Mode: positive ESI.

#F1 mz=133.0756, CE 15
60.9172 / 5,
77.0382 / 19 "C6H5+",
79.0534 / 15 "C6H7+",
81.9264 / 3,
91.0381 / 3,
92.0482 / 6,
92.0522 / 9,
100.8723 / 3,
106.0652 / 3 "C7H8N+",
111.0496 / 4,
113.9653 / 4,
118.0521 / 29 "C7H6N2+•",
119.0254 / 5,
119.0564 / 3,
125.0858 / 4,
125.0930 / 3,
131.1109 / 4,
133.0760 / 100 "C8H9N2+ precursor"
Ion formula C8H9N2+; adduct and structure open. (p = 0.96). Retention 1.0 min.

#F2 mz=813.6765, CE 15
72.0806 / 2,
86.0949 / 8,
86.0999 / 3,
124.9998 / 8 "C2H6O4P+",
136.0780 / 3,
184.0734 / 100 "C5H15NO4P+",
185.0766 / 6,
193.0992 / 2,
536.3085 / 2,
582.1872 / 2,
622.7941 / 3,
730.6931 / 2,
767.6530 / 7,
797.6744 / 2,
813.6797 / 3 "C47H94N2O6P+ precursor"
Ion C47H94N2O6P+, likely [M+H]+ of C47H93N2O6P; structure open. (p = 0.94). Retention 7.0 min.

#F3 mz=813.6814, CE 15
60.0820 / 3,
86.0968 / 9 "C5H12N+",
95.0609 / 2,
120.0812 / 3,
124.9979 / 3,
125.0015 / 7,
184.0730 / 100 "C5H15NO4P+",
185.0736 / 4,
209.0897 / 3,
425.2366 / 3,
496.1349 / 2,
655.1478 / 2,
679.4061 / 3,
724.1551 / 3,
784.3644 / 3,
809.0425 / 2,
813.6834 / 13 "C47H94N2O6P+ precursor"
Ion C47H94N2O6P+, likely [M+H]+ of C47H93N2O6P; structure open. (p = 0.94). Retention 7.4 min.

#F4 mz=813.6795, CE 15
86.0961 / 7 "C5H12N+",
120.0808 / 2,
121.0845 / 3,
125.0003 / 5 "C2H6O4P+",
184.0730 / 100 "C5H15NO4P+",
185.0750 / 4,
547.8178 / 2,
776.9930 / 2,
813.6714 / 14
[M+H]+ of SM 42:2;O2, C47H93N2O6P (rule-based lipid annotation). Retention 7.6 min.

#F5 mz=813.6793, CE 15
86.0960 / 8 "C5H12N+",
125.0012 / 6 "C2H6O4P+",
184.0733 / 100 "C5H15NO4P+",
185.0767 / 4,
813.6768 / 10 "C47H94N2O6P+ precursor"
Fragments are those of a sphingomyelin. Mass fits SM 42:2;O2, C47H93N2O6P, as [M+H]+. Only the total of carbons and double bonds is known. Retention 8.4 min.

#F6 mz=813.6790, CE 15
86.0971 / 9 "C5H12N+",
124.9996 / 8 "C2H6O4P+",
184.0727 / 100 "C5H15NO4P+",
185.0763 / 6,
813.6772 / 12 "C47H94N2O6P+ precursor"
[M+H]+ of SM 42:2;O2, C47H93N2O6P (rule-based lipid annotation). Retention 8.6 min.

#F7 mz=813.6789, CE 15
86.0967 / 11 "C5H12N+",
125.0000 / 8 "C2H6O4P+",
184.0732 / 100 "C5H15NO4P+",
185.0761 / 5,
813.6768 / 12 "C47H94N2O6P+ precursor"
SM 42:2;O2, C47H93N2O6P, [M+H]+; sphingomyelin by its class-specific fragments. Only the total of carbons and double bonds is known. Retention 8.7 min.

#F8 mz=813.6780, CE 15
86.0965 / 10 "C5H12N+",
125.0000 / 7 "C2H6O4P+",
184.0730 / 100 "C5H15NO4P+",
185.0763 / 6,
813.6794 / 11 "C47H94N2O6P+ precursor"
[M+H]+ of SM 42:2;O2, C47H93N2O6P (rule-based lipid annotation). Retention 9.4 min.

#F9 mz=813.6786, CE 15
86.0961 / 8 "C5H12N+",
125.0001 / 6 "C2H6O4P+",
184.0726 / 100 "C5H15NO4P+",
185.0739 / 4,
185.0820 / 2,
813.6794 / 14 "C47H94N2O6P+ precursor"
sphingomyelin; SM 42:2;O2; C47H93N2O6P; [M+H]+. Sum composition; the individual chains are not resolved. Retention 9.8 min.

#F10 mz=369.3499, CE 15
79.0554 / 35 "C6H7+",
81.0705 / 23 "C6H9+",
91.0550 / 14 "C7H7+",
95.0839 / 33,
105.0704 / 29 "C8H9+",
107.0847 / 16 "C8H11+",
109.1019 / 48 "C8H13+",
119.0844 / 21,
121.1002 / 29 "C9H13+",
129.0701 / 13 "C10H9+",
133.1007 / 25 "C10H13+",
135.1192 / 13,
145.0986 / 19,
147.1166 / 100 "C11H15+",
148.1185 / 14,
161.1324 / 43 "C12H17+",
174.1392 / 15,
189.1618 / 13,
215.1791 / 28 "C16H23+",
250.9748 / 23,
287.2715 / 21,
369.3521 / 48 "C27H45+ precursor"
Best ion formula, uncertain: C27H45+. (p = 0.89). Retention 9.9 min.

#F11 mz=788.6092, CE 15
81.0697 / 3,
86.0969 / 13 "C5H12N+",
89.0611 / 3,
125.0014 / 3,
184.0729 / 100 "C5H15NO4P+",
185.0730 / 7,
283.2636 / 6 "C18H35O2+",
284.2682 / 3,
583.3601 / 3,
634.7499 / 3,
649.5114 / 3,
782.1693 / 3,
788.6122 / 16 "C44H87NO8P+ precursor"
Ion C44H87NO8P+, likely [M+H]+ of C44H86NO8P; structure open. Likely class: Glycerophospholipids. (p = 0.94). Retention 10.0 min.

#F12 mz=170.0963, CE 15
65.0391 / 20 "C5H5+",
72.0443 / 8,
78.9638 / 13,
89.0388 / 23 "C7H5+",
92.0486 / 10 "C6H6N+",
93.0531 / 10,
93.0576 / 73 "C6H7N+•",
117.0554 / 8,
117.0582 / 14 "C8H7N+•",
118.0637 / 8,
128.0605 / 10,
130.0666 / 9,
132.0925 / 15,
144.0827 / 22,
146.0775 / 16,
153.0690 / 53 "C12H9+",
154.0650 / 10 "C11H8N+",
156.1737 / 32,
167.0685 / 10,
170.0963 / 100 "C12H12N+ precursor"
Ion formula C12H12N+; adduct and structure open. (p = 0.94). Retention 12.9 min.

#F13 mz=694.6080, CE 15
107.0852 / 29 "C8H11+",
109.1015 / 36 "C8H13+",
119.0862 / 15 "C9H11+",
135.0802 / 61 "C9H11O+",
137.1334 / 19 "C10H17+",
149.1336 / 26 "C11H17+",
151.0747 / 27 "C9H11O2+",
153.0906 / 100 "C9H13O2+",
154.0945 / 14,
177.0906 / 25 "C11H13O2+",
191.1058 / 31 "C12H15O2+",
191.1777 / 24,
205.1218 / 29 "C13H17O2+",
219.1375 / 42 "C14H19O2+",
265.2512 / 17 "C18H33O+",
369.3469 / 19,
417.3365 / 28 "C27H45O3+",
457.3650 / 52 "C30H49O3+",
458.3777 / 14 "C30H50O3+•",
677.5850 / 57 "C46H77O3+",
678.5861 / 22,
694.6097 / 27 "C46H80NO3+ precursor"
Ion formula C46H80NO3+; adduct and structure open. (p = 0.93). Retention 13.0 min.

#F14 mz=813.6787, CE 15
86.0965 / 8 "C5H12N+",
124.9996 / 5,
184.0730 / 100 "C5H15NO4P+",
185.0762 / 6,
813.6777 / 13 "C47H94N2O6P+ precursor"
Lipid SM 42:2;O2 (C47H93N2O6P, [M+H]+); chains and positions are not fixed. (p = 0.99). Retention 13.4 min.

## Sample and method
Instrument: Waters SYNAPT G2-S
